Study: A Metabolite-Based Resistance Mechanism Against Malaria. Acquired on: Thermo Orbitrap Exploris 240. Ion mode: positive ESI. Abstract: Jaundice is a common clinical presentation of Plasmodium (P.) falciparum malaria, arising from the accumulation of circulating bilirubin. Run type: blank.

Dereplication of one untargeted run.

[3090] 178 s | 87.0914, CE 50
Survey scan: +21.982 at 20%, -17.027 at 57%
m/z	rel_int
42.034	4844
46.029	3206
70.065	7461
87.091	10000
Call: C4H11N2+; most likely C4H10N2 as [M+H]+. No structure assigned. Confidence 0.95.
Peaks: 42.034 = C2H4N+ (C2H7N lost); 70.065 = C4H8N+ (NH3 lost); 87.091 = C4H11N2+ (precursor)
Possible structures for C4H10N2 [M+H]+ (probability): N'-ethylethene-1,2-diamine, CCNC=CN, p=0.08; Piperazine, C1CNCCN1, p=0.08; N'-ethylethanimidamide, CCN=C(C)N, p=0.04; none of these, p=0.80

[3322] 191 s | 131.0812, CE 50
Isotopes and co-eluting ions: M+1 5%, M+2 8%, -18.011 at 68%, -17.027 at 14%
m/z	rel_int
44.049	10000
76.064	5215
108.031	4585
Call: Composition C5H11N2O2+; not identified further. Confidence 0.91.
Peaks: 44.049 = C2H6N+ (C3H5NO2 lost)

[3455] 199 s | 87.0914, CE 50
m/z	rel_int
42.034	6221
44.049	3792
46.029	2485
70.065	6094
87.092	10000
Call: Composition C4H11N2+; not identified further. Confidence 1.00.
Peaks: 42.034 = C2H4N+ (C2H7N lost); 44.049 = C2H6N+ (C2H5N lost); 70.065 = C4H8N+ (NH3 lost); 87.092 = C4H11N2+ (precursor)

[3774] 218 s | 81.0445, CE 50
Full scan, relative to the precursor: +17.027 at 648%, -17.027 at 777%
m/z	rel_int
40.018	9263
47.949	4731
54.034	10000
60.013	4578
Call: Composition C4H5N2+; not identified further. Confidence 1.00.
Peaks: 40.018 = C2H2N+ (C2H3N lost); 54.034 = C3H4N+ (HCN lost)

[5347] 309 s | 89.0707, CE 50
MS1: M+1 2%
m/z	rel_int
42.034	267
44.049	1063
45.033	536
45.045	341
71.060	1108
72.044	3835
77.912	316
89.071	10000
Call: Composition C3H9N2O+; not identified further. Possibly formed in the source. Confidence 1.00.
Peaks: 42.034 = C2H4N+ (CH5NO lost); 44.049 = C2H6N+ (CH3NO lost); 45.033 = C2H5O+ (CH4N2 lost); 71.060 = C3H7N2+ (H2O lost); 72.044 = C3H6NO+ (NH3 lost); 89.071 = C3H9N2O+ (precursor)

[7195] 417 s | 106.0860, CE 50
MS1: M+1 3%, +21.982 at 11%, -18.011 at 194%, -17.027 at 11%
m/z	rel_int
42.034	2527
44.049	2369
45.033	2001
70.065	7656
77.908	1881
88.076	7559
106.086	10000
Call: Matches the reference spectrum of Diethanolamine. Formula C4H11NO2, ion [M+H]+, structure C(O)CNCCO.
Peaks: 42.034 = C2H4N+ (C2H8O2 lost); 44.049 = C2H6N+ (C2H6O2 lost); 45.033 = C2H5O+ (C2H7NO lost); 70.065 = C4H8N+ (2 H2O lost); 88.076 = C4H10NO+ (H2O lost); 106.086 = C4H12NO2+ (precursor)

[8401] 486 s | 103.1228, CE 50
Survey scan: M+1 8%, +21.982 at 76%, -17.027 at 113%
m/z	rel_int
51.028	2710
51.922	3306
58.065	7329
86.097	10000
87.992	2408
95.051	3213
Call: C5H15N2+; most likely C5H14N2 as [M+H]+. No structure assigned. Likely class: Organonitrogen compounds. Confidence 0.95.
Peaks: 58.065 = C3H8N+ (C2H7N lost); 86.097 = C5H12N+ (NH3 lost)
Possible structures for C5H14N2 [M+H]+ (probability): Dimethylaminopropylamine, CN(C)CCCN, p=0.41; N'-ethylpropane-1,3-diamine, CCNCCCN, p=0.05; none of these, p=0.54

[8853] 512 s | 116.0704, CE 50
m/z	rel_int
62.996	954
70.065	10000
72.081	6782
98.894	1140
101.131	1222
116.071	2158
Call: Composition C5H10NO2+; not identified further. Confidence 0.99.
Peaks: 70.065 = C4H8N+ (CH2O2 lost); 72.081 = C4H10N+ (CO2 lost); 116.071 = C5H10NO2+ (precursor)
Possible structures for C5H9NO2 [M+H]+ (probability): Proline, O=C(O)C1CCCN1, p=0.07; 3-amino-4,4-dimethyloxetan-2-one, CC1(C)OC(=O)C1N, p=0.05; none of these, p=0.88

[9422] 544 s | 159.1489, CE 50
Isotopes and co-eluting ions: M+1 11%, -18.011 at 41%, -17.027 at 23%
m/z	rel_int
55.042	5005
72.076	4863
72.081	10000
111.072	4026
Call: Composition C8H19N2O+; not identified further. Confidence 0.92.
Peaks: 72.081 = C4H10N+ (C4H9NO lost)

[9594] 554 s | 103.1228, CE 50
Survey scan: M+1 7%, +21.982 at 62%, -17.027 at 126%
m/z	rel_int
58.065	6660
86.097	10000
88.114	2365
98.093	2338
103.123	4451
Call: C5H15N2+; most likely C5H14N2 as [M+H]+. No structure assigned. Likely class: Organonitrogen compounds. Confidence 0.97.
Peaks: 58.065 = C3H8N+ (C2H7N lost); 86.097 = C5H12N+ (NH3 lost); 103.123 = C5H15N2+ (precursor)
Possible structures for C5H14N2 [M+H]+ (probability): Dimethylaminopropylamine, CN(C)CCCN, p=0.30; none of these, p=0.70

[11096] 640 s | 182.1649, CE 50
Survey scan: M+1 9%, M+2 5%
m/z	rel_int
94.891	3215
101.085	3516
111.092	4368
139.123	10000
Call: Composition C10H20N3+; not identified further. Confidence 0.99.
Peaks: 111.092 = C6H11N2+ (C4H9N lost); 139.123 = C8H15N2+ (C2H5N lost)

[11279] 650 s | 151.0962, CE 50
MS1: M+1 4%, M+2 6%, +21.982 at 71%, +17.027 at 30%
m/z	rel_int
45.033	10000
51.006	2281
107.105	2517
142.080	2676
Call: Composition C6H15O4+; not identified further. Confidence 1.00.
Peaks: 45.033 = C2H5O+
Possible structures for C6H14O4 [M+H]+ (probability): Triethylene glycol, OCCOCCOCCO, p=0.25; none of these, p=0.75
